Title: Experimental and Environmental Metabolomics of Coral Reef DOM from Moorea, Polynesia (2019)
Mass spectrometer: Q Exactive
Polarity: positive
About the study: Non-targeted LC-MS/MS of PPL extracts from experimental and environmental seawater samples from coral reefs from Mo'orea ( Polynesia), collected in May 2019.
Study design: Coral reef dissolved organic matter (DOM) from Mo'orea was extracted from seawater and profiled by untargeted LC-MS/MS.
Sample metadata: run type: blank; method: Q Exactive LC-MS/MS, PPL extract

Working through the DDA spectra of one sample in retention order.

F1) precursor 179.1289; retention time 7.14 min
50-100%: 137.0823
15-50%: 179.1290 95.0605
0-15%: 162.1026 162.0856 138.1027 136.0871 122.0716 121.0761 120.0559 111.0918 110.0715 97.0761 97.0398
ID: Composition C9H15N4+; not identified further.
Annotated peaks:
- m/z 179.1290 C9H15N4+ (precursor)
- m/z 162.1026 C9H12N3+ (loss of NH3)
- m/z 138.1027 C7H12N3+ (loss of C2H3N)
- m/z 137.0823 C6H9N4+ (loss of C3H6)
- m/z 136.0871 C7H10N3+ (loss of C2H5N)
- m/z 122.0716 C6H8N3+ (loss of C3H7N)
- m/z 121.0761 C7H9N2+ (loss of C2H6N2)
- m/z 120.0559 C6H6N3+ (loss of C3H9N)
- m/z 111.0918 C6H11N2+ (loss of C3H4N2)
- m/z 110.0715 C5H8N3+ (loss of C4H7N)
- m/z 97.0761 C5H9N2+ (loss of C4H6N2)
- m/z 95.0605 C5H7N2+ (loss of C4H8N2)

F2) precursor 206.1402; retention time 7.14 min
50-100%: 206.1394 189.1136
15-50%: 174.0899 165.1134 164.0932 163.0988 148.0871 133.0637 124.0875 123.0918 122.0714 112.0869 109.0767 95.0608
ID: Composition C10H16N5+; not identified further. Another ion of the same compound would help confirm this.
Annotated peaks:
- m/z 206.1394 C10H16N5+ (precursor)
- m/z 189.1136 C10H13N4+ (loss of NH3)
- m/z 174.0899 C9H10N4+•
- m/z 165.1134 C8H13N4+ (loss of C2H3N)
- m/z 164.0932 C7H10N5+ (loss of C3H6)
- m/z 163.0988 C8H11N4+ (loss of C2H5N)
- m/z 148.0871 C8H10N3+ (loss of C2H6N2)
- m/z 133.0637 C7H7N3+•
- m/z 124.0875 C6H10N3+ (loss of C4H6N2)
- m/z 123.0918 C7H11N2+ (loss of C3H5N3)
- m/z 122.0714 C6H8N3+ (loss of C4H8N2)
- m/z 112.0869 C5H10N3+ (loss of C5H6N2)
- m/z 109.0767 C6H9N2+ (loss of C4H7N3)
- m/z 95.0608 C5H7N2+

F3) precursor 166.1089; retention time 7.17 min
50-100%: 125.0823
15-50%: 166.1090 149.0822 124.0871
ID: Composition C7H12N5+; not identified further.
Annotated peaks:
- m/z 166.1090 C7H12N5+ (precursor)
- m/z 149.0822 C7H9N4+ (loss of NH3)
- m/z 125.0823 C5H9N4+ (loss of C2H3N)
- m/z 124.0871 C6H10N3+ (loss of CH2N2)

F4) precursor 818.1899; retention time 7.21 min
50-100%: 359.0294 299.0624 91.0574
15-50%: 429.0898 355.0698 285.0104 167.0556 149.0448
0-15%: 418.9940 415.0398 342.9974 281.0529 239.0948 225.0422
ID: Unassigned.

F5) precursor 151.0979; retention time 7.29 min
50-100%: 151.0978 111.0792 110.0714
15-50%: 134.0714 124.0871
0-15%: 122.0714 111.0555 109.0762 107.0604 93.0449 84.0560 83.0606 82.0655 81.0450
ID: Composition C7H11N4+; not identified further.
Annotated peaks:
- m/z 151.0978 C7H11N4+ (precursor)
- m/z 134.0714 C7H8N3+ (loss of NH3)
- m/z 124.0871 C6H10N3+ (loss of HCN)
- m/z 122.0714 C6H8N3+ (loss of CH3N)
- m/z 110.0714 C5H8N3+ (loss of C2H3N)
- m/z 109.0762 C6H9N2+ (loss of CH2N2)
- m/z 93.0449 C5H5N2+ (loss of C2H6N2)
- m/z 84.0560 C3H6N3+ (loss of C4H5N)
- m/z 83.0606 C4H7N2+ (loss of C3H4N2)
- m/z 82.0655 C5H8N+ (loss of C2H3N3)
- m/z 81.0450 C4H5N2+ (loss of C3H6N2)

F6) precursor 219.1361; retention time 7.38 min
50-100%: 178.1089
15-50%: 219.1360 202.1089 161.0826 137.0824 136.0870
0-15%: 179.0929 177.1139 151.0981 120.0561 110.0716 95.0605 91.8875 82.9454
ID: Composition C10H15N6+; not identified further.
Annotated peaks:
- m/z 219.1360 C10H15N6+ (precursor)
- m/z 202.1089 C10H12N5+ (loss of NH3)
- m/z 178.1089 C8H12N5+ (loss of C2H3N)
- m/z 161.0826 C8H9N4+ (loss of C2H6N2)
- m/z 151.0981 C7H11N4+ (loss of C3H4N2)
- m/z 137.0824 C6H9N4+ (loss of C4H6N2)
- m/z 136.0870 C7H10N3+ (loss of C3H5N3)
- m/z 120.0561 C6H6N3+ (loss of C4H9N3)
- m/z 110.0716 C5H8N3+
- m/z 95.0605 C5H7N2+

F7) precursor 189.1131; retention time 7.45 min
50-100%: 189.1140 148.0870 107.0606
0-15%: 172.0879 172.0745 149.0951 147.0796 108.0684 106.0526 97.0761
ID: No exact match. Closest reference: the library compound, CCc1noc(C2CN=CNC2)n1 ([M+H-H2O]+ 163.0978), shifted by +26.0157 (+C2H2). That gives C10H13N4+. The link is tentative.
Annotated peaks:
- m/z 189.1140 C10H13N4+ (precursor)
- m/z 148.0870 C8H10N3+ (loss of C2H3N)
- m/z 107.0606 C6H7N2+ (loss of C4H6N2)
- m/z 97.0761 C5H9N2+ (loss of C5H4N2)

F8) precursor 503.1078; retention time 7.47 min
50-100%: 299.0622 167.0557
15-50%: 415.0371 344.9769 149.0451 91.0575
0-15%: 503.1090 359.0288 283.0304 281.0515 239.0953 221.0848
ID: No confident match or formula.

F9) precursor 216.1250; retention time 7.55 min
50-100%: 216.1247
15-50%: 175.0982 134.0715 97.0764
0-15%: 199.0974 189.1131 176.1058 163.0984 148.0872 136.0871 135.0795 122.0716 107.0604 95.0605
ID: Composition C11H14N5+; not identified further.
Annotated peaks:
- m/z 216.1247 C11H14N5+ (precursor)
- m/z 199.0974 C11H11N4+ (loss of NH3)
- m/z 189.1131 C10H13N4+ (loss of HCN)
- m/z 176.1058 C9H12N4+•
- m/z 175.0982 C9H11N4+ (loss of C2H3N)
- m/z 163.0984 C8H11N4+ (loss of C3H3N)
- m/z 148.0872 C8H10N3+ (loss of C3H4N2)
- m/z 136.0871 C7H10N3+ (loss of C4H4N2)
- m/z 135.0795 C7H9N3+•
- m/z 134.0715 C7H8N3+ (loss of C4H6N2)
- m/z 122.0716 C6H8N3+ (loss of C5H6N2)
- m/z 107.0604 C6H7N2+
- m/z 97.0764 C5H9N2+
- m/z 95.0605 C5H7N2+

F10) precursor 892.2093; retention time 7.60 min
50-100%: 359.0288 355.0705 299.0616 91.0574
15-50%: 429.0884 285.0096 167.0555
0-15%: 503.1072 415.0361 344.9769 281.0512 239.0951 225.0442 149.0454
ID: Unknown.

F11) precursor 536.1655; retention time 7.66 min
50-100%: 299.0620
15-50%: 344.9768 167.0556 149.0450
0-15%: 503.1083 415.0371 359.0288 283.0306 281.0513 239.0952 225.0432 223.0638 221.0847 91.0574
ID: Unassigned.

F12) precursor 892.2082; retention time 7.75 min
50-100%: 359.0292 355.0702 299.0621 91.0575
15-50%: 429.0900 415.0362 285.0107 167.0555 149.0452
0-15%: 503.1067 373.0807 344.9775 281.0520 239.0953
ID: Unknown.

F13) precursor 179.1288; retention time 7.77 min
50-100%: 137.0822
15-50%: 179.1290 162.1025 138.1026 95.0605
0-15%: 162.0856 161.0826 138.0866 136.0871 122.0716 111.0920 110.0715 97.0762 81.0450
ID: Composition C9H15N4+; not identified further.
Annotated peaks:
- m/z 179.1290 C9H15N4+ (precursor)
- m/z 162.1025 C9H12N3+ (loss of NH3)
- m/z 138.1026 C7H12N3+ (loss of C2H3N)
- m/z 137.0822 C6H9N4+ (loss of C3H6)
- m/z 136.0871 C7H10N3+ (loss of C2H5N)
- m/z 122.0716 C6H8N3+ (loss of C3H7N)
- m/z 111.0920 C6H11N2+ (loss of C3H4N2)
- m/z 110.0715 C5H8N3+ (loss of C4H7N)
- m/z 97.0762 C5H9N2+ (loss of C4H6N2)
- m/z 95.0605 C5H7N2+ (loss of C4H8N2)
- m/z 81.0450 C4H5N2+ (loss of C5H10N2)

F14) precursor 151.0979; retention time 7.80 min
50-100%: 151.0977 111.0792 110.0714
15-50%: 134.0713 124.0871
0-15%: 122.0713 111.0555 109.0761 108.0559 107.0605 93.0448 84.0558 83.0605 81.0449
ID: Composition C7H11N4+; not identified further.
Annotated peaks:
- m/z 151.0977 C7H11N4+ (precursor)
- m/z 134.0713 C7H8N3+ (loss of NH3)
- m/z 124.0871 C6H10N3+ (loss of HCN)
- m/z 122.0713 C6H8N3+ (loss of CH3N)
- m/z 110.0714 C5H8N3+ (loss of C2H3N)
- m/z 109.0761 C6H9N2+ (loss of CH2N2)
- m/z 108.0559 C5H6N3+ (loss of C2H5N)
- m/z 107.0605 C6H7N2+ (loss of CH4N2)
- m/z 93.0448 C5H5N2+ (loss of C2H6N2)
- m/z 83.0605 C4H7N2+ (loss of C3H4N2)
- m/z 81.0449 C4H5N2+ (loss of C3H6N2)

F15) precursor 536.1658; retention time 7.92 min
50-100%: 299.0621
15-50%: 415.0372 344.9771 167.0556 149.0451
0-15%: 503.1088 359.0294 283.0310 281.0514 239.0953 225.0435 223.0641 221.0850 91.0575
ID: Unassigned.

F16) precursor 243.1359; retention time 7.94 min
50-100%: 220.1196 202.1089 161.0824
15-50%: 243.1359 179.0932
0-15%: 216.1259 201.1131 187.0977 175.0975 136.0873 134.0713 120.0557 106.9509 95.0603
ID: Composition C12H15N6+; not identified further. Another ion of the same compound would help confirm this.
Annotated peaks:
- m/z 243.1359 C12H15N6+ (precursor)
- m/z 202.1089 C10H12N5+ (loss of C2H3N)
- m/z 187.0977 C10H11N4+ (loss of C2H4N2)
- m/z 175.0975 C9H11N4+ (loss of C3H4N2)
- m/z 161.0824 C8H9N4+ (loss of C4H6N2)
- m/z 136.0873 C7H10N3+
- m/z 134.0713 C7H8N3+
- m/z 120.0557 C6H6N3+
- m/z 95.0603 C5H7N2+

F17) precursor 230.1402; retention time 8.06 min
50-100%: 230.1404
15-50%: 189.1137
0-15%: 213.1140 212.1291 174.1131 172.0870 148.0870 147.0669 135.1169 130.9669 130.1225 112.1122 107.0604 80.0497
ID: Composition C12H16N5+; not identified further.
Annotated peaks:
- m/z 230.1404 C12H16N5+ (precursor)
- m/z 213.1140 C12H13N4+ (loss of NH3)
- m/z 189.1137 C10H13N4+ (loss of C2H3N)
- m/z 172.0870 C10H10N3+ (loss of C2H6N2)
- m/z 148.0870 C8H10N3+ (loss of C4H6N2)
- m/z 107.0604 C6H7N2+

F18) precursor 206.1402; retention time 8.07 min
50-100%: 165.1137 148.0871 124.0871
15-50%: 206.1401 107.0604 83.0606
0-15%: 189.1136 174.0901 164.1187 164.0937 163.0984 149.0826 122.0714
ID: Composition C10H16N5+; not identified further.
Annotated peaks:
- m/z 206.1401 C10H16N5+ (precursor)
- m/z 189.1136 C10H13N4+ (loss of NH3)
- m/z 165.1137 C8H13N4+ (loss of C2H3N)
- m/z 164.0937 C7H10N5+ (loss of C3H6)
- m/z 148.0871 C8H10N3+ (loss of C2H6N2)
- m/z 124.0871 C6H10N3+ (loss of C4H6N2)
- m/z 107.0604 C6H7N2+ (loss of C4H9N3)
- m/z 83.0606 C4H7N2+

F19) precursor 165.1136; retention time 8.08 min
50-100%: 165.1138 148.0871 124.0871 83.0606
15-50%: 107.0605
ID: Composition C8H13N4+; not identified further.
Annotated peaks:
- m/z 165.1138 C8H13N4+ (precursor)
- m/z 148.0871 C8H10N3+ (loss of NH3)
- m/z 124.0871 C6H10N3+ (loss of C2H3N)
- m/z 107.0605 C6H7N2+ (loss of C2H6N2)
- m/z 83.0606 C4H7N2+ (loss of C4H6N2)
